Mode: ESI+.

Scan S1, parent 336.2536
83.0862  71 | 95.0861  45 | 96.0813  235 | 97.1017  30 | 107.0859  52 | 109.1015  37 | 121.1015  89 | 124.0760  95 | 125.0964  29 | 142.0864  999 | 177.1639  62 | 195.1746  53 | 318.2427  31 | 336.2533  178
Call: The ion is C20H34NO3+. Retention time: 7.0 min.
Fragment ions: 83.0862: C6H11+; 95.0861: C7H11+; 96.0813: C6H10N+; 107.0859: C8H11+; 121.1015: C9H13+; 124.0760: C7H10NO+; 142.0864: C7H12NO2+; 177.1639: C13H21+; 195.1746: C13H23O+; 336.2533: C20H34NO3+ (precursor)
Possible structures for C20H33NO3 [M+H]+ (probability): CC1CCC(C)C(=O)N(C)C=CC=CCC(=O)OC(C(C)(C)C)C1 (in silico) (8%); CCCCCCCCC=CCCC(=O)NC1=CC(C)(CC)OC1=O (in silico) (3%); not listed (89%)

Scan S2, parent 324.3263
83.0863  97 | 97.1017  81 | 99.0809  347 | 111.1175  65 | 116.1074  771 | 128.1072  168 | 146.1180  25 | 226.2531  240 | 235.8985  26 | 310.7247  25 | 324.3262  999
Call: C21H42NO+; most likely C21H41NO as [M+H]+. No structure assigned. Likely class: Fatty Acyls. Retention time: 9.5 min.
Fragment ions: 83.0863: C6H11+; 97.1017: C7H13+; 99.0809: C6H11O+; 111.1175: C8H15+; 116.1074: C6H14NO+; 128.1072: C7H14NO+; 226.2531: C15H32N+ (loss of C6H10O); 324.3262: C21H42NO+ (precursor)
Possible structures for C21H41NO [M+H]+ (probability): 4-methyl-N-pentadec-14-enylpentanamide, C=CCCCCCCCCCCCCCNC(=O)CCC(C)C (6%); CCCCCCCCCCCCC=CCNC(=O)CCCCC (in silico) (5%); not listed (89%)

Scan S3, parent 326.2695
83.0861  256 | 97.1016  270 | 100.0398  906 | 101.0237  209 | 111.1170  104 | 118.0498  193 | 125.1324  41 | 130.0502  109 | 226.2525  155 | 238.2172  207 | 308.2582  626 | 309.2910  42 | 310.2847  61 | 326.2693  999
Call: The ion is C19H36NO3+. Retention time: 7.0 min.
Fragment ions: 83.0861: C6H11+; 97.1016: C7H13+; 100.0398: C4H6NO2+; 101.0237: C4H5O3+; 111.1170: C8H15+; 118.0498: C4H8NO3+; 125.1324: C9H17+; 130.0502: C5H8NO3+; 238.2172: C15H28NO+ (loss of C4H8O2); 326.2693: C19H36NO3+ (precursor)

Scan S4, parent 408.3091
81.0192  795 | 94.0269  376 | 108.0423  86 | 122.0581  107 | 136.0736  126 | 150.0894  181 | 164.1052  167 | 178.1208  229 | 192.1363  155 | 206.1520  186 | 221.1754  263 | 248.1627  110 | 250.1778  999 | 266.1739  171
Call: No annotation. Retention time: 9.2 min.

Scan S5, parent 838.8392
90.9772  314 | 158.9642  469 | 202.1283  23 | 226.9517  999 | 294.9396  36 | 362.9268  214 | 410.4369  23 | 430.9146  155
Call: Not annotated. Retention time: 9.0 min.

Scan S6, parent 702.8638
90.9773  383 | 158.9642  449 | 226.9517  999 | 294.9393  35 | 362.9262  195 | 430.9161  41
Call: Not annotated. Retention time: 9.1 min.

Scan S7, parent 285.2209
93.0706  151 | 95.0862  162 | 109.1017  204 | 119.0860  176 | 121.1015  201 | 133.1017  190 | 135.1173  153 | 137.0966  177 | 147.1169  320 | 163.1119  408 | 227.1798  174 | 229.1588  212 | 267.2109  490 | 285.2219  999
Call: The ion is C20H29O+. Retention time: 7.6 min.
Fragment ions: 93.0706: C7H9+; 95.0862: C7H11+; 109.1017: C8H13+; 119.0860: C9H11+; 121.1015: C9H13+; 133.1017: C10H13+; 135.1173: C10H15+; 137.0966: C9H13O+; 147.1169: C11H15+; 163.1119: C11H15O+; 227.1798: C17H23+ (loss of C3H6O); 229.1588: C16H21O+ (loss of C4H8); 267.2109: C20H27+ (loss of H2O); 285.2219: C20H29O+ (precursor)

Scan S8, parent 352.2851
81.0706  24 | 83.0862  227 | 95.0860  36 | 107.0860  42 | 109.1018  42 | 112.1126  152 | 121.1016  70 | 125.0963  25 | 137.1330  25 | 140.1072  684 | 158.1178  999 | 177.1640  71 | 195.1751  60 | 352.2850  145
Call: The ion is C21H38NO3+. Likely class: Carboxylic acids and derivatives. Retention time: 7.7 min.
Fragment ions: 83.0862: C6H11+; 107.0860: C8H11+; 109.1018: C8H13+; 112.1126: C7H14N+; 121.1016: C9H13+; 140.1072: C8H14NO+; 158.1178: C8H16NO2+; 177.1640: C13H21+; 195.1751: C13H23O+; 352.2850: C21H38NO3+ (precursor)

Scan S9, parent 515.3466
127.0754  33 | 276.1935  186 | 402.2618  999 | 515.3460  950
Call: The ion is C28H48N2NaO5+. This ion alone may not settle the call. Retention time: 7.4 min.
Fragment ions: 276.1935: C15H27NNaO2+; 402.2618: C22H37NNaO4+; 515.3460: C28H48N2NaO5+ (precursor)

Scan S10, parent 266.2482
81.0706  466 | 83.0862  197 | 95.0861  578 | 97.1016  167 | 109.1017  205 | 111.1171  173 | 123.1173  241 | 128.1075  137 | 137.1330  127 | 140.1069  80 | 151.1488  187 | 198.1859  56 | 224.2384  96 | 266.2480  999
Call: The ion is C17H32NO+. Retention time: 6.9 min.
Fragment ions: 81.0706: C6H9+; 83.0862: C6H11+; 95.0861: C7H11+; 97.1016: C7H13+; 109.1017: C8H13+; 111.1171: C8H15+; 123.1173: C9H15+; 128.1075: C7H14NO+; 137.1330: C10H17+; 140.1069: C8H14NO+; 151.1488: C11H19+; 198.1859: C12H24NO+ (loss of C5H8); 224.2384: C15H30N+ (loss of C2H2O); 266.2480: C17H32NO+ (precursor)

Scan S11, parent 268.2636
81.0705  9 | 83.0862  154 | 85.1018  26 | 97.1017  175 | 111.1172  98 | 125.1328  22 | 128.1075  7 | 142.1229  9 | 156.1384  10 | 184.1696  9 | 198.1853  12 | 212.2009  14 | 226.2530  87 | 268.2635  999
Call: C17H34NO+; most likely C17H33NO as [M+H]+. No structure assigned. Retention time: 7.6 min.
Fragment ions: 81.0705: C6H9+; 83.0862: C6H11+; 85.1018: C6H13+; 97.1017: C7H13+; 111.1172: C8H15+; 125.1328: C9H17+; 128.1075: C7H14NO+; 142.1229: C8H16NO+; 156.1384: C9H18NO+; 184.1696: C11H22NO+ (loss of C6H12); 198.1853: C12H24NO+ (loss of C5H10); 212.2009: C13H26NO+ (loss of C4H8); 226.2530: C15H32N+ (loss of C2H2O); 268.2635: C17H34NO+ (precursor)
Possible structures for C17H33NO [M+H]+ (probability): N-[(E)-pentadec-2-enyl]acetamide, CCCCCCCCCCCCC=CCNC(C)=O (30%); not listed (70%)

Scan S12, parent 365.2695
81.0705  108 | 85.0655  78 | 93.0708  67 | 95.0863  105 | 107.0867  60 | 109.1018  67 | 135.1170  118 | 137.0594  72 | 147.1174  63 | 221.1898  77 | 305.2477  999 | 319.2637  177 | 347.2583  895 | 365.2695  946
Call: The ion is C22H37O4+. Retention time: 8.0 min.
Fragment ions: 81.0705: C6H9+; 85.0655: C5H9O+; 93.0708: C7H9+; 95.0863: C7H11+; 107.0867: C8H11+; 109.1018: C8H13+; 135.1170: C10H15+; 137.0594: C8H9O2+; 147.1174: C11H15+; 305.2477: C20H33O2+ (loss of C2H4O2); 319.2637: C21H35O2+ (loss of CH2O2); 347.2583: C22H35O3+ (loss of H2O); 365.2695: C22H37O4+ (precursor)

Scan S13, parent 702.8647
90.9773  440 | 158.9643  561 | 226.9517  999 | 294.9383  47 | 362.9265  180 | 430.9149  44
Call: No annotation. Retention time: 9.4 min.

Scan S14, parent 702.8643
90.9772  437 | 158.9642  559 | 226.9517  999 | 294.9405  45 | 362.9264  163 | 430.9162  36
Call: Unknown. Retention time: 9.3 min.

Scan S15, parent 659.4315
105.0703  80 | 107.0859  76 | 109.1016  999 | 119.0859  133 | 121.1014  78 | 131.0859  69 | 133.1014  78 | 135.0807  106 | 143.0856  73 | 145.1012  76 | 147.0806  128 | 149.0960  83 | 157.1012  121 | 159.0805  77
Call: C42H58O6, seen as [M+H]+. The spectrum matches Fucoxanthin, CC(=O)OC1CC(C)(C)C(=C=CC(C)=CC=CC(C)=CC=CC=C(C)C=CC=C(C)C(=O)CC23OC2(C)CC(O)CC3(C)C)C(C)(O)C1 (MSI level 2). No standard was run, so an isomer is possible. Retention time: 8.6 min.
Fragment ions: 105.0703: C8H9+; 107.0859: C8H11+; 109.1016: C8H13+; 119.0859: C9H11+; 121.1014: C9H13+; 131.0859: C10H11+; 133.1014: C10H13+; 135.0807: C9H11O+; 143.0856: C11H11+; 145.1012: C11H13+; 147.0806: C10H11O+; 149.0960: C10H13O+; 157.1012: C12H13+; 159.0805: C11H11O+

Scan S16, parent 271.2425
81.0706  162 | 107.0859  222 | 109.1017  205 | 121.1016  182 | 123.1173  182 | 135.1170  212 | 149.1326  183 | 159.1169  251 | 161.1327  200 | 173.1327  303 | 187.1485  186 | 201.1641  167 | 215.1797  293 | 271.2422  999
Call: The ion is C20H31+. Retention time: 7.3 min.
Fragment ions: 81.0706: C6H9+; 107.0859: C8H11+; 109.1017: C8H13+; 121.1016: C9H13+; 123.1173: C9H15+; 135.1170: C10H15+; 149.1326: C11H17+; 159.1169: C12H15+; 161.1327: C12H17+; 173.1327: C13H17+ (loss of C7H14); 187.1485: C14H19+ (loss of C6H12); 201.1641: C15H21+ (loss of C5H10); 215.1797: C16H23+ (loss of C4H8); 271.2422: C20H31+ (precursor)

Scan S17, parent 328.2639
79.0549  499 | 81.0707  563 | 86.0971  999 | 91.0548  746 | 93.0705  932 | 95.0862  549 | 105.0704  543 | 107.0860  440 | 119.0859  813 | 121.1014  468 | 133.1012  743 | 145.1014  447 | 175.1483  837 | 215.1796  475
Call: Ion formula probably C22H34NO+. Retention time: 7.5 min.
Fragment ions: 79.0549: C6H7+; 81.0707: C6H9+; 86.0971: C5H12N+; 91.0548: C7H7+; 93.0705: C7H9+; 95.0862: C7H11+; 105.0704: C8H9+; 107.0860: C8H11+; 119.0859: C9H11+; 121.1014: C9H13+; 133.1012: C10H13+; 145.1014: C11H13+; 175.1483: C13H19+; 215.1796: C16H23+

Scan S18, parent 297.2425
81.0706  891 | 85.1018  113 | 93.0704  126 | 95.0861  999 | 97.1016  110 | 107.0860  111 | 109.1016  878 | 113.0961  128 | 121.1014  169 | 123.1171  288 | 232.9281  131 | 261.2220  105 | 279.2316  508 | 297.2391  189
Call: The ion is C18H33O3+. Retention time: 6.8 min.
Fragment ions: 81.0706: C6H9+; 85.1018: C6H13+; 93.0704: C7H9+; 95.0861: C7H11+; 97.1016: C7H13+; 107.0860: C8H11+; 109.1016: C8H13+; 113.0961: C7H13O+; 121.1014: C9H13+; 123.1171: C9H15+; 261.2220: C18H29O+ (loss of 2 H2O)

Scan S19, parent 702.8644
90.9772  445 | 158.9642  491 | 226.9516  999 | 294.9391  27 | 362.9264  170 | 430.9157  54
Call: Not annotated. Retention time: 9.2 min.

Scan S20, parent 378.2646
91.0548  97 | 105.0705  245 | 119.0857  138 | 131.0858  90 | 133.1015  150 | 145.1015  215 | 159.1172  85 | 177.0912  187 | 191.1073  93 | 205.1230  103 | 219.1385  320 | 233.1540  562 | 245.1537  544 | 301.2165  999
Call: The ion is C22H36NO4+. Retention time: 7.2 min.
Fragment ions: 91.0548: C7H7+; 105.0705: C8H9+; 119.0857: C9H11+; 131.0858: C10H11+; 133.1015: C10H13+; 145.1015: C11H13+; 159.1172: C12H15+; 177.0912: C11H13O2+; 191.1073: C12H15O2+; 205.1230: C13H17O2+; 219.1385: C14H19O2+; 233.1540: C15H21O2+; 245.1537: C16H21O2+; 301.2165: C20H29O2+ (loss of C2H7NO2)

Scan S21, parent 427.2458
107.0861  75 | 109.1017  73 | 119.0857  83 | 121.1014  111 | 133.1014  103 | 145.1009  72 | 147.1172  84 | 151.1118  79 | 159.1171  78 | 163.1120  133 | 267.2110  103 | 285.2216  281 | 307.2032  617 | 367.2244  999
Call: C24H36NaO5+; most likely C24H36O5 as [M+Na]+. No structure assigned. Likely class: Prenol lipids. Retention time: 7.6 min.
Fragment ions: 107.0861: C8H11+; 109.1017: C8H13+; 119.0857: C9H11+; 121.1014: C9H13+; 133.1014: C10H13+; 145.1009: C11H13+; 147.1172: C11H15+; 151.1118: C10H15O+; 159.1171: C12H15+; 163.1120: C11H15O+; 267.2110: C20H27+; 285.2216: C20H29O+; 307.2032: C20H28NaO+; 367.2244: C22H32NaO3+ (loss of C2H4O2)

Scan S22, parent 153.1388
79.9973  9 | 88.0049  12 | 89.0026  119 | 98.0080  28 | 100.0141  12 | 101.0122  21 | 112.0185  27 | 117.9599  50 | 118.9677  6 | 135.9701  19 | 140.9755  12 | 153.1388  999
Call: Not annotated. Retention time: 9.1 min.

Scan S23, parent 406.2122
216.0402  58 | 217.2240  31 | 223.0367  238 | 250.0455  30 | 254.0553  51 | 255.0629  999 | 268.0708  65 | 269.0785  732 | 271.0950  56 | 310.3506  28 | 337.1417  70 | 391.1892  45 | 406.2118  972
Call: No annotation. Retention time: 7.9 min.

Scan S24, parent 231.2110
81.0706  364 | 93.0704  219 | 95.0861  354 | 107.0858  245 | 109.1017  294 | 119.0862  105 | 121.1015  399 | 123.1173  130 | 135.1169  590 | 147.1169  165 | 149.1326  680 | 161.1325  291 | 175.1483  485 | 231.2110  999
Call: The ion is C17H27+. Retention time: 7.3 min.
Fragment ions: 81.0706: C6H9+; 93.0704: C7H9+; 95.0861: C7H11+; 107.0858: C8H11+; 109.1017: C8H13+; 119.0862: C9H11+; 121.1015: C9H13+; 123.1173: C9H15+; 135.1169: C10H15+ (loss of C7H12); 147.1169: C11H15+ (loss of C6H12); 149.1326: C11H17+ (loss of C6H10); 161.1325: C12H17+ (loss of C5H10); 175.1483: C13H19+ (loss of C4H8); 231.2110: C17H27+ (precursor)
Possible structures for C17H28O [M+H-H2O]+ (probability): OC1(C2CCC3CCCCC3C2)C2CCCCC21 (5%); 8-(cyclohepten-1-yl)spiro[4.5]decan-8-ol, OC1(C2=CCCCCC2)CCC2(CCCC2)CC1 (5%); di(cycloocten-1-yl)methanol, OC(C1=CCCCCCC1)C1=CCCCCCC1 (4%); not listed (86%)

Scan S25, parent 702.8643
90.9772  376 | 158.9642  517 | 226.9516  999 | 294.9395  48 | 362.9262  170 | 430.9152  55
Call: No confident match or formula. Retention time: 8.9 min.

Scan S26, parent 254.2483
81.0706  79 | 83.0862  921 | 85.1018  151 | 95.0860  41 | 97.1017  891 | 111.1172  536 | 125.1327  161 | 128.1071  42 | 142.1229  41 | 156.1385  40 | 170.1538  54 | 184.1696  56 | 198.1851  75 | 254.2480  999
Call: The ion is C16H32NO+. Retention time: 7.6 min.
Fragment ions: 81.0706: C6H9+; 83.0862: C6H11+; 85.1018: C6H13+; 95.0860: C7H11+; 97.1017: C7H13+; 111.1172: C8H15+; 125.1327: C9H17+; 128.1071: C7H14NO+; 142.1229: C8H16NO+; 156.1385: C9H18NO+ (loss of C7H14); 170.1538: C10H20NO+ (loss of C6H12); 184.1696: C11H22NO+ (loss of C5H10); 198.1851: C12H24NO+ (loss of C4H8); 254.2480: C16H32NO+ (precursor)

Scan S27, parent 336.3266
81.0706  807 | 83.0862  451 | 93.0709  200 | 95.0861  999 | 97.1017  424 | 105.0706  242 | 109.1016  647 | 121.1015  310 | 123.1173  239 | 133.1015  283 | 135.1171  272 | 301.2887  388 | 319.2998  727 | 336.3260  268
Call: C22H42NO+; most likely C22H41NO as [M+H]+. No structure assigned. Retention time: 7.5 min.
Fragment ions: 81.0706: C6H9+; 83.0862: C6H11+; 93.0709: C7H9+; 95.0861: C7H11+; 97.1017: C7H13+; 105.0706: C8H9+; 109.1016: C8H13+; 121.1015: C9H13+; 123.1173: C9H15+; 133.1015: C10H13+; 135.1171: C10H15+; 319.2998: C22H39O+ (loss of NH3); 336.3260: C22H42NO+ (precursor)

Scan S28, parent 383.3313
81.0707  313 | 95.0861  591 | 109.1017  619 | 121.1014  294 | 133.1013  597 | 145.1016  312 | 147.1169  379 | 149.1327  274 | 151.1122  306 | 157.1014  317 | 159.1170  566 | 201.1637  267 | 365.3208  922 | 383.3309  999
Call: The ion is C27H43O+. Likely class: Steroids and steroid derivatives. Retention time: 8.1 min.
Fragment ions: 81.0707: C6H9+; 95.0861: C7H11+; 109.1017: C8H13+; 121.1014: C9H13+; 133.1013: C10H13+; 145.1016: C11H13+; 147.1169: C11H15+; 149.1327: C11H17+; 151.1122: C10H15O+; 157.1014: C12H13+; 159.1170: C12H15+; 201.1637: C15H21+; 365.3208: C27H41+ (loss of H2O); 383.3309: C27H43O+ (precursor)

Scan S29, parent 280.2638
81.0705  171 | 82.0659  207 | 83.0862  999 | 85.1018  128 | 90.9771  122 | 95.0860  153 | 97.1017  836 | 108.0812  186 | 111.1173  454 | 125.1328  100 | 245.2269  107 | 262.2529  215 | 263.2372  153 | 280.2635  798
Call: The ion is C18H34NO+. Retention time: 7.5 min.
Fragment ions: 81.0705: C6H9+; 82.0659: C5H8N+; 83.0862: C6H11+; 85.1018: C6H13+; 95.0860: C7H11+; 97.1017: C7H13+; 108.0812: C7H10N+; 111.1173: C8H15+; 125.1328: C9H17+; 245.2269: C18H29+ (loss of H2O + NH3); 262.2529: C18H32N+ (loss of H2O); 263.2372: C18H31O+ (loss of NH3); 280.2635: C18H34NO+ (precursor)

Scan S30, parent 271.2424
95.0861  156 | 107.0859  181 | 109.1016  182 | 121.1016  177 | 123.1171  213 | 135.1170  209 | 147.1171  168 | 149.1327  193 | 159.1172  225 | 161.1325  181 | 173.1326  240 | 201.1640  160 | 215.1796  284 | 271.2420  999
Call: The ion is C20H31+. Retention time: 8.0 min.
Fragment ions: 95.0861: C7H11+; 107.0859: C8H11+; 109.1016: C8H13+; 121.1016: C9H13+; 123.1171: C9H15+; 135.1170: C10H15+; 147.1171: C11H15+; 149.1327: C11H17+; 159.1172: C12H15+; 161.1325: C12H17+; 173.1326: C13H17+ (loss of C7H14); 201.1640: C15H21+ (loss of C5H10); 215.1796: C16H23+ (loss of C4H8); 271.2420: C20H31+ (precursor)

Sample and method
Species: Stachytarpheta cayennensis
Mass spectrometer: Q Exactive
Sample metadata: extract: methanol-water (4:1); method: C18 reverse phase, positive mode, Q Exactive; material: plant; latitude and longitude as deposited: 21.65 N, 158.07 W
Project: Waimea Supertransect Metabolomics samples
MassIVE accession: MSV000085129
